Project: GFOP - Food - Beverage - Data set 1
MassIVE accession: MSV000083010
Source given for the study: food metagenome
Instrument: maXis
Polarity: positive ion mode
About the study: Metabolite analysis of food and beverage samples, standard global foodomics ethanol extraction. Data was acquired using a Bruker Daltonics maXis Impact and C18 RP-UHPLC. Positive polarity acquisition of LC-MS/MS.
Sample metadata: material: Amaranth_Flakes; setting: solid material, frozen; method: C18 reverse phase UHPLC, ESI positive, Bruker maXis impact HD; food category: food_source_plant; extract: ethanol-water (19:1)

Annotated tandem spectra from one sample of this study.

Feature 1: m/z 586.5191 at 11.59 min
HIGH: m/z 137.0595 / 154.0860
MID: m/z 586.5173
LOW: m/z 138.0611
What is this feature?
C38H67NO3, seen as [M+H]+: FA 30:1 amide of dopamine. Class: N-acyl amide.
Annotated peaks: 137.0595 C8H9O2+; 154.0860 C8H12NO2+; 586.5173 C38H68NO3+ (precursor)

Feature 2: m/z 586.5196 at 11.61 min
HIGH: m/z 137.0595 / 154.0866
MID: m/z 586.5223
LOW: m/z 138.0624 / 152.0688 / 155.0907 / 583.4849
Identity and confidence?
FA 30:1 amide of dopamine, C38H67NO3, [M+H]+ (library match). Belongs to N-acyl amide.
Annotated peaks: 137.0595 C8H9O2+; 154.0866 C8H12NO2+; 586.5223 C38H68NO3+ (precursor)

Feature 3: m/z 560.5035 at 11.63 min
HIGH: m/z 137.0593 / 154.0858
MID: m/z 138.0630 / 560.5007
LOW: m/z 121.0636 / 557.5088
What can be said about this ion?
C36H65NO3, [M+H]+, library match (level 2). SMILES CCCCCCCCCCCCCCCCCCCCCCCCCCCC(=O)NCCc1ccc(O)c(O)c1 The spectrum does not place double bonds or branches.
Annotated peaks: 137.0593 C8H9O2+; 154.0858 C8H12NO2+; 560.5007 C36H66NO3+ (precursor)

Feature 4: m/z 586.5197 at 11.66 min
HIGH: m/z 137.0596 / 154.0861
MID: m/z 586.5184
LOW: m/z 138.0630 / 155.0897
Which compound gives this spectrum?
FA 30:1 amide of dopamine, C38H67NO3, [M+H]+ (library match). Class: N-acyl amide.
Annotated peaks: 137.0596 C8H9O2+; 154.0861 C8H12NO2+; 586.5184 C38H68NO3+ (precursor)

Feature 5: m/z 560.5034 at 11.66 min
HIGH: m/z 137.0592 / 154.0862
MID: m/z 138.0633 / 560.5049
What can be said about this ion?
C36H65NO3, [M+H]+, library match (level 2). SMILES CCCCCCCCCCCCCCCCCCCCCCCCCCCC(=O)NCCc1ccc(O)c(O)c1 Chain isomers are possible.
Annotated peaks: 137.0592 C8H9O2+; 154.0862 C8H12NO2+; 560.5049 C36H66NO3+ (precursor)

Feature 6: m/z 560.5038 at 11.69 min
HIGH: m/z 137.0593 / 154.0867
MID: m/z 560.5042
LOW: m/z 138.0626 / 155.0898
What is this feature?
[M+H]+ of C36H65NO3; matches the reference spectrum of C(CCCCCCCCCCC)CCCCCCCCCCCCCCCC(=O)NCCc1ccc(O)c(O)c1. Chain, branch and double-bond positions are not determined.
Annotated peaks: 137.0593 C8H9O2+; 154.0867 C8H12NO2+; 560.5042 C36H66NO3+ (precursor)

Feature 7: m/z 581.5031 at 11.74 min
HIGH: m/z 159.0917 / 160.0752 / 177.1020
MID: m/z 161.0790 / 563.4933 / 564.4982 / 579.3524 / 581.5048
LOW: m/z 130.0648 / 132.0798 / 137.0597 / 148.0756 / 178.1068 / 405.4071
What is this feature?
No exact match. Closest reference: FA 26:1 amide of serotonin ([M+H]+ 553.4728), shifted by +28.0313 (+C2H4). Formula C38H64N2O2, [M+H]+. Reads as C2H4 more (chain two carbons longer, or two methyls).
Annotated peaks: 130.0648 C9H8N+; 132.0798 C9H10N+; 148.0756 C9H10NO+; 159.0917 C10H11N2+; 160.0752 C10H10NO+; 177.1020 C10H13N2O+; 405.4071 C28H53O+; 563.4933 C38H63N2O+ loss of H2O; 581.5048 C38H65N2O2+ (precursor)

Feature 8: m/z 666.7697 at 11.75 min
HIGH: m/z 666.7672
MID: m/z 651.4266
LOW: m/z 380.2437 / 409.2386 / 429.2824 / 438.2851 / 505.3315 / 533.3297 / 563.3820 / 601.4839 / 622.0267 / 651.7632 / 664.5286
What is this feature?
Not annotated.

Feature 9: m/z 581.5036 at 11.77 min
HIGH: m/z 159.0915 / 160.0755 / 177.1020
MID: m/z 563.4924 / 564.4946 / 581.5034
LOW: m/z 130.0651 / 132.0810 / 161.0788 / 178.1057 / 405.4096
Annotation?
Level 3: related to FA 26:1 amide of serotonin, with +C2H4 (+28.0313 Da). Likely C38H64N2O2, observed as [M+H]+. Most simply C2H4 more (chain two carbons longer, or two methyls), position undetermined.
Annotated peaks: 130.0651 C9H8N+; 132.0810 C9H10N+; 159.0915 C10H11N2+; 160.0755 C10H10NO+; 177.1020 C10H13N2O+; 405.4096 C28H53O+; 563.4924 C38H63N2O+ loss of H2O; 581.5034 C38H65N2O2+ (precursor)

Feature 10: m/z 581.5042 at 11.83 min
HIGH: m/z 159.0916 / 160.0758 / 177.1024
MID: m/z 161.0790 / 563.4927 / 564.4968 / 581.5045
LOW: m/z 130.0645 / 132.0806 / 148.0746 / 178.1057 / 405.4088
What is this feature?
Level 3: related to FA 26:1 amide of serotonin, with +C2H4 (+28.0313 Da). So [M+H]+ of C38H64N2O2. Likely change: C2H4 more (chain two carbons longer, or two methyls).
Annotated peaks: 130.0645 C9H8N+; 132.0806 C9H10N+; 148.0746 C9H10NO+; 159.0916 C10H11N2+; 160.0758 C10H10NO+; 177.1024 C10H13N2O+; 405.4088 C28H53O+; 563.4927 C38H63N2O+ loss of H2O; 581.5045 C38H65N2O2+ (precursor)

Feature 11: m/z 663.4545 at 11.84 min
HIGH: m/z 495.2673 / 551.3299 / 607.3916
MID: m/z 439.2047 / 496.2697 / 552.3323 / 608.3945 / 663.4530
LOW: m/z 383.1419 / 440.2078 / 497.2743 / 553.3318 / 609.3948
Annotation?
Tris(2,4-di-tert-butylphenyl)phosphate, C42H63O4P, [M+H]+, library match (level 2). SMILES CC(C)(C)c1ccc(OP(=O)(Oc2ccc(C(C)(C)C)cc2C(C)(C)C)Oc2ccc(C(C)(C)C)cc2C(C)(C)C)c(C(C)(C)C)c1 Stereochemistry is not determined. Class: Organic acids and derivatives / Organic phosphoric acids and derivatives.
Annotated peaks: 383.1419 C22H24O4P+; 439.2047 C26H32O4P+; 495.2673 C30H40O4P+; 551.3299 C34H48O4P+; 607.3916 C38H56O4P+ loss of C4H8; 663.4530 C42H64O4P+ (precursor)

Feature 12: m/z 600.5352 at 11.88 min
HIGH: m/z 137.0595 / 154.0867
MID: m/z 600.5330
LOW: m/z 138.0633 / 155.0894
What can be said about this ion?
Ion C39H70NO3+, likely [M+H]+ of C39H69NO3; structure open. Likely class: Phenols.
Annotated peaks: 137.0595 C8H9O2+; 154.0867 C8H12NO2+; 600.5330 C39H70NO3+ (precursor)

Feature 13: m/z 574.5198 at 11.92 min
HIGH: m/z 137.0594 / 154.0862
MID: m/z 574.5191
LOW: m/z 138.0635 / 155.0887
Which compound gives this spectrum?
C37H67NO3, [M+H]+, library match (level 2). SMILES CCCCCCCCCCCCCCCCCCCCCCCCCCCCC(=O)NCCc1ccc(O)c(O)c1 Chain isomers are possible.
Annotated peaks: 137.0594 C8H9O2+; 154.0862 C8H12NO2+; 574.5191 C37H68NO3+ (precursor)

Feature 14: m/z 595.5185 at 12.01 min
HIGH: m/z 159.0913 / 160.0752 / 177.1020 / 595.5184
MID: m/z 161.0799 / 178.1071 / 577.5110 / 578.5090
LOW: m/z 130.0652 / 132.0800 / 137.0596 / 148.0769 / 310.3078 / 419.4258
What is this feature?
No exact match. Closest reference: FA 26:1 amide of serotonin ([M+H]+ 553.4728), shifted by +42.0470 (+C3H6). Likely C39H66N2O2, observed as [M+H]+. Suggests C3H6 more (longer chain).
Annotated peaks: 130.0652 C9H8N+; 132.0800 C9H10N+; 159.0913 C10H11N2+; 160.0752 C10H10NO+; 177.1020 C10H13N2O+; 419.4258 C29H55O+; 577.5110 C39H65N2O+ loss of H2O; 595.5184 C39H67N2O2+ (precursor)

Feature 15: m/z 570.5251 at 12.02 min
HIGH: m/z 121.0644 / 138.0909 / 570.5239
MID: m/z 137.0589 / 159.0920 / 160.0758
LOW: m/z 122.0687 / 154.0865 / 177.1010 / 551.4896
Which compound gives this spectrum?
Ion C38H68NO2+, likely [M+H]+ of C38H67NO2; structure open. Likely class: Phenols.
Annotated peaks: 121.0644 C8H9O+; 137.0589 C8H9O2+; 138.0909 C8H12NO+; 154.0865 C8H12NO2+; 160.0758 C10H10NO+; 570.5239 C38H68NO2+ (precursor)

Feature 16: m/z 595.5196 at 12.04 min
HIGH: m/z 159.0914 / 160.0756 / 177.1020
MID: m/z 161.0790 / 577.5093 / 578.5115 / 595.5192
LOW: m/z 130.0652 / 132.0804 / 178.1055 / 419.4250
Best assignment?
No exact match. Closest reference: FA 26:1 amide of serotonin ([M+H]+ 553.4728), shifted by +42.0470 (+C3H6). Formula C39H66N2O2, [M+H]+. Suggests C3H6 more (longer chain).
Annotated peaks: 130.0652 C9H8N+; 132.0804 C9H10N+; 159.0914 C10H11N2+; 160.0756 C10H10NO+; 177.1020 C10H13N2O+; 419.4250 C29H55O+; 577.5093 C39H65N2O+ loss of H2O

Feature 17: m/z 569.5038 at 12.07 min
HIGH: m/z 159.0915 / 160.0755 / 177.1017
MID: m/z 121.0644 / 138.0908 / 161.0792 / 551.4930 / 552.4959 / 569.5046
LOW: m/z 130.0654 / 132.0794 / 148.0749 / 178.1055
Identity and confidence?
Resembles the [M+H]+ spectrum of a known compound (CCCCCCCCCCCCCCCCCCCCCCCCC(=O)NCCc1c[nH]c2ccc(O)cc12, m/z 541.4728); the precursor differs by +C2H4. Ion C37H65N2O2+, neutral C37H64N2O2. Probably C2H4 more (chain two carbons longer, or two methyls); the site is not known.
Annotated peaks: 121.0644 C8H9O+; 130.0654 C9H8N+; 138.0908 C8H12NO+; 148.0749 C9H10NO+; 159.0915 C10H11N2+; 160.0755 C10H10NO+; 177.1017 C10H13N2O+; 551.4930 C37H63N2O+ loss of H2O; 569.5046 C37H65N2O2+ (precursor)

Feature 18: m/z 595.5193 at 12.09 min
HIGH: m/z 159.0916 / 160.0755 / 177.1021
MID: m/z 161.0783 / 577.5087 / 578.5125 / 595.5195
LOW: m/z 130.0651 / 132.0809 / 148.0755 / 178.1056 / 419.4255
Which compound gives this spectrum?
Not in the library, but it fragments like FA 26:1 amide of serotonin offset by +42.0470 = +C3H6. Formula C39H66N2O2, [M+H]+. Most simply C3H6 more (longer chain), position undetermined.
Annotated peaks: 130.0651 C9H8N+; 132.0809 C9H10N+; 148.0755 C9H10NO+; 159.0916 C10H11N2+; 160.0755 C10H10NO+; 177.1021 C10H13N2O+; 419.4255 C29H55O+; 577.5087 C39H65N2O+ loss of H2O; 595.5195 C39H67N2O2+ (precursor)

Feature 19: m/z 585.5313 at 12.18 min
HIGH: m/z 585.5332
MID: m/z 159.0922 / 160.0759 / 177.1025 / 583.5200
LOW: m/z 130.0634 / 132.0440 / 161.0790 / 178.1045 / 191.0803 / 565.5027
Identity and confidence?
No annotation.

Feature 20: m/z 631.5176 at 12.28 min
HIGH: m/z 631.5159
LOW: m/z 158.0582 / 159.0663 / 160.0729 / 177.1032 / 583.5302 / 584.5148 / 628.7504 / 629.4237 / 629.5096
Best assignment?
Unassigned.

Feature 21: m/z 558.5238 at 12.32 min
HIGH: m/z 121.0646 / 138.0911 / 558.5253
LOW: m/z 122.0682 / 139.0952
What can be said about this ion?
The ion is C37H68NO2+. Likely class: Phenols.
Annotated peaks: 121.0646 C8H9O+; 138.0911 C8H12NO+; 558.5253 C37H68NO2+ (precursor)

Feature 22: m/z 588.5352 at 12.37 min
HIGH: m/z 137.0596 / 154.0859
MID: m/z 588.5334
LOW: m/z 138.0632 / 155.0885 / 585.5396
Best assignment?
C38H69NO3, [M+H]+, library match (level 2). SMILES CCCCCCCCCCCCCCCCCCCCCCCCCCCCCC(=O)NCCc1ccc(O)c(O)c1 Branching and double-bond position are not determined by this spectrum.
Annotated peaks: 137.0596 C8H9O2+; 154.0859 C8H12NO2+; 588.5334 C38H70NO3+ (precursor)

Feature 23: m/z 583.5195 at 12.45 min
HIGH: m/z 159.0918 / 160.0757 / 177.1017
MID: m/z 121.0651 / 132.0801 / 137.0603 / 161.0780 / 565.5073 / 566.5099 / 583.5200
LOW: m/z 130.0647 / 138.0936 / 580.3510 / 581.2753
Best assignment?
C38H66N2O2, [M+H]+, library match (level 2). SMILES CCCCCCCCCCCCCCCCCCCCCCCCCCCC(=O)NCCc1c[nH]c2ccc(O)cc12 The spectrum does not place double bonds or branches.
Annotated peaks: 130.0647 C9H8N+; 132.0801 C9H10N+; 159.0918 C10H11N2+; 160.0757 C10H10NO+; 177.1017 C10H13N2O+; 565.5073 C38H65N2O+ loss of H2O; 583.5200 C38H67N2O2+ (precursor)

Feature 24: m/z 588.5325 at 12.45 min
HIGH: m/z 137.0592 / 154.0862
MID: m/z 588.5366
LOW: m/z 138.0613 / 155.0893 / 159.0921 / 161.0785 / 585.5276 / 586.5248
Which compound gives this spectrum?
C38H69NO3, [M+H]+, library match (level 2). SMILES CCCCCCCCCCCCCCCCCCCCCCCCCCCCCC(=O)NCCc1ccc(O)c(O)c1 Chain, branch and double-bond positions are not determined.
Annotated peaks: 137.0592 C8H9O2+; 154.0862 C8H12NO2+; 588.5366 C38H70NO3+ (precursor)

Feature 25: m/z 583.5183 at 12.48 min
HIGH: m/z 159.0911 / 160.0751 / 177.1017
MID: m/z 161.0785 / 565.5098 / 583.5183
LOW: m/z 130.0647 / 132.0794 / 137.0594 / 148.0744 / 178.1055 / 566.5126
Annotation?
Level 2: C38H66N2O2 | [M+H]+ | CCCCCCCCCCCCCCCCCCCCCCCCCCCC(=O)NCCc1c[nH]c2ccc(O)cc12 The spectrum does not place double bonds or branches.
Annotated peaks: 130.0647 C9H8N+; 159.0911 C10H11N2+; 160.0751 C10H10NO+; 177.1017 C10H13N2O+; 565.5098 C38H65N2O+ loss of H2O; 583.5183 C38H67N2O2+ (precursor)

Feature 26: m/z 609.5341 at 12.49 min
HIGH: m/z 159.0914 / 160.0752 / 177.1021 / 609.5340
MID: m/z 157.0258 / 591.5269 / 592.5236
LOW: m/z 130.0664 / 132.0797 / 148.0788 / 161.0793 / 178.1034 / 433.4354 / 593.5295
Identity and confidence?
Ion C40H69N2O2+, likely [M+H]+ of C40H68N2O2; structure open. Likely class: Indoles and derivatives.
Annotated peaks: 132.0797 C9H10N+; 159.0914 C10H11N2+; 160.0752 C10H10NO+; 177.1021 C10H13N2O+; 591.5269 C40H67N2O+ loss of H2O; 609.5340 C40H69N2O2+ (precursor)

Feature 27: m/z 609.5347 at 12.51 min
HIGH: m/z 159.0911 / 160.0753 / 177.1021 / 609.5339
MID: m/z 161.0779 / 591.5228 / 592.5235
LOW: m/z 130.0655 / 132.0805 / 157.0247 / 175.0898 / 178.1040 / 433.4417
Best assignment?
Level 3: related to FA 26:1 amide of serotonin, with +C4H8 (+56.0626 Da). That gives C40H68N2O2 ([M+H]+). Likely change: C4H8 more (longer chain).
Annotated peaks: 130.0655 C9H8N+; 132.0805 C9H10N+; 159.0911 C10H11N2+; 160.0753 C10H10NO+; 177.1021 C10H13N2O+; 433.4417 C30H57O+; 591.5228 C40H67N2O+ loss of H2O; 609.5339 C40H69N2O2+ (precursor)

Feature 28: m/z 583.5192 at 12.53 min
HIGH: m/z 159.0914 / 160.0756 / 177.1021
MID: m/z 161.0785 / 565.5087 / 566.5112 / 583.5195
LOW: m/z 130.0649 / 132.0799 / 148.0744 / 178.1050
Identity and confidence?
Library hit: C(CCC)CCCCCCCCCCCCCCCCCCCCCCCC(=O)NCCc1c[nH]c2ccc(O)cc12; C38H66N2O2; [M+H]+. Chain isomers are possible.
Annotated peaks: 130.0649 C9H8N+; 132.0799 C9H10N+; 159.0914 C10H11N2+; 160.0756 C10H10NO+; 177.1021 C10H13N2O+; 565.5087 C38H65N2O+ loss of H2O; 583.5195 C38H67N2O2+ (precursor)

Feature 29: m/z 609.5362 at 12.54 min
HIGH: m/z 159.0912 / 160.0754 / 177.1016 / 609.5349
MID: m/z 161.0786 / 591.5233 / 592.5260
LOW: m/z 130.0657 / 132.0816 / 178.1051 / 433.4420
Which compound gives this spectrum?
Level 3: related to FA 26:1 amide of serotonin, with +C4H8 (+56.0626 Da). Likely C40H68N2O2, observed as [M+H]+. Probably C4H8 more (longer chain); the site is not known.
Annotated peaks: 130.0657 C9H8N+; 132.0816 C9H10N+; 159.0912 C10H11N2+; 160.0754 C10H10NO+; 177.1016 C10H13N2O+; 591.5233 C40H67N2O+ loss of H2O; 609.5349 C40H69N2O2+ (precursor)

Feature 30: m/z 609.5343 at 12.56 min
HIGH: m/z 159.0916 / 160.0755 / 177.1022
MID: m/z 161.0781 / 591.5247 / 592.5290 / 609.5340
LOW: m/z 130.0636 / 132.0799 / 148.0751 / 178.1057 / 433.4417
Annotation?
Level 3: related to FA 26:1 amide of serotonin, with +C4H8 (+56.0626 Da). Ion C40H69N2O2+, neutral C40H68N2O2. Most simply C4H8 more (longer chain), position undetermined.
Annotated peaks: 132.0799 C9H10N+; 148.0751 C9H10NO+; 159.0916 C10H11N2+; 160.0755 C10H10NO+; 177.1022 C10H13N2O+; 433.4417 C30H57O+; 591.5247 C40H67N2O+ loss of H2O; 609.5340 C40H69N2O2+ (precursor)

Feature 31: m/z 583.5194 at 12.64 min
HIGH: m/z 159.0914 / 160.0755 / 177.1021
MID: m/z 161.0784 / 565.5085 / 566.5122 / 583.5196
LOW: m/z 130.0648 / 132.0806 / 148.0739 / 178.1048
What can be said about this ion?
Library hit: CCCCCCCCCCCCCCCCCCCCCCCCCCCC(=O)NCCc1c[nH]c2ccc(O)cc12; C38H66N2O2; [M+H]+. Branching and double-bond position are not determined by this spectrum.
Annotated peaks: 130.0648 C9H8N+; 132.0806 C9H10N+; 159.0914 C10H11N2+; 160.0755 C10H10NO+; 177.1021 C10H13N2O+; 565.5085 C38H65N2O+ loss of H2O; 583.5196 C38H67N2O2+ (precursor)

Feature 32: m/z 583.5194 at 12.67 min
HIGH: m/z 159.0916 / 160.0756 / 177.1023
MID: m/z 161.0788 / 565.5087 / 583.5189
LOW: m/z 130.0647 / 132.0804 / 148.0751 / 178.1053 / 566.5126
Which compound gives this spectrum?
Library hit: CCCCCCCCCCCCCCCCCCCCCCCCCCCC(=O)NCCc1c[nH]c2ccc(O)cc12; C38H66N2O2; [M+H]+. Branching and double-bond position are not determined by this spectrum.
Annotated peaks: 130.0647 C9H8N+; 132.0804 C9H10N+; 148.0751 C9H10NO+; 159.0916 C10H11N2+; 160.0756 C10H10NO+; 177.1023 C10H13N2O+; 565.5087 C38H65N2O+ loss of H2O; 583.5189 C38H67N2O2+ (precursor)

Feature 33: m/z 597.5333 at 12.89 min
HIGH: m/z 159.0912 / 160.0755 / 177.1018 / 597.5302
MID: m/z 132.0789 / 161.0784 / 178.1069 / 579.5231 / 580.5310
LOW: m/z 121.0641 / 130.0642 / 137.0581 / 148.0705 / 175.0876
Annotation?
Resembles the [M+H]+ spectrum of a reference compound (CCCCCCCCCCCCCCCCCCCCCCCCC(=O)NCCc1c[nH]c2ccc(O)cc12, m/z 541.4728); the precursor differs by +C4H8. Formula C39H68N2O2, [M+H]+. Probably C4H8 more (longer chain); the site is not known.
Annotated peaks: 121.0641 C8H9O+; 130.0642 C9H8N+; 159.0912 C10H11N2+; 160.0755 C10H10NO+; 177.1018 C10H13N2O+; 579.5231 C39H67N2O+ loss of H2O; 580.5310 C39H68N2O+•; 597.5302 C39H69N2O2+ (precursor)

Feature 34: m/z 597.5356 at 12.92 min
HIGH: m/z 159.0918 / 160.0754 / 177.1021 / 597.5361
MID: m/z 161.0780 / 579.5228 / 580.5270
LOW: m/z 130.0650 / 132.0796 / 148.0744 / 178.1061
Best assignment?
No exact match. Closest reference: a known compound, CCCCCCCCCCCCCCCCCCCCCCCCCCCC(=O)NCCc1c[nH]c2ccc(O)cc12 ([M+H]+ 583.5197), shifted by +14.0157 (+CH2). Ion C39H69N2O2+, neutral C39H68N2O2. Most simply one more CH2 (methylated form or homolog), position undetermined.
Annotated peaks: 130.0650 C9H8N+; 159.0918 C10H11N2+; 160.0754 C10H10NO+; 177.1021 C10H13N2O+; 579.5228 C39H67N2O+ loss of H2O

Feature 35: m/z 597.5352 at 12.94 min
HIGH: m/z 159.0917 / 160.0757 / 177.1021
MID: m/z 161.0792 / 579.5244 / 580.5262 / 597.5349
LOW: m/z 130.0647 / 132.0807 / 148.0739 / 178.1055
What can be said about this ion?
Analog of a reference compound (CCCCCCCCCCCCCCCCCCCCCCCCCCCC(=O)NCCc1c[nH]c2ccc(O)cc12); mass difference +14.0157, +CH2. Likely C39H68N2O2, observed as [M+H]+. Reads as one more CH2 (methylated form or homolog).
Annotated peaks: 130.0647 C9H8N+; 132.0807 C9H10N+; 159.0917 C10H11N2+; 160.0757 C10H10NO+; 177.1021 C10H13N2O+; 579.5244 C39H67N2O+ loss of H2O; 597.5349 C39H69N2O2+ (precursor)

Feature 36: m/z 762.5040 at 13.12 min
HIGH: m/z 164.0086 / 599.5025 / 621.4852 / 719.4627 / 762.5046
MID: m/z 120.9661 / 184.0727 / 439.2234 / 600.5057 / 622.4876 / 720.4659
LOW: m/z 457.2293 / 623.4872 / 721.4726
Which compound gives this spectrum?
The ion is C41H74NNaO8P+. Likely class: Glycerophospholipids.
Annotated peaks: 164.0086 C2H8NNaO4P+; 719.4627 C39H69NaO8P+ loss of C2H5N; 762.5046 C41H74NNaO8P+ (precursor)
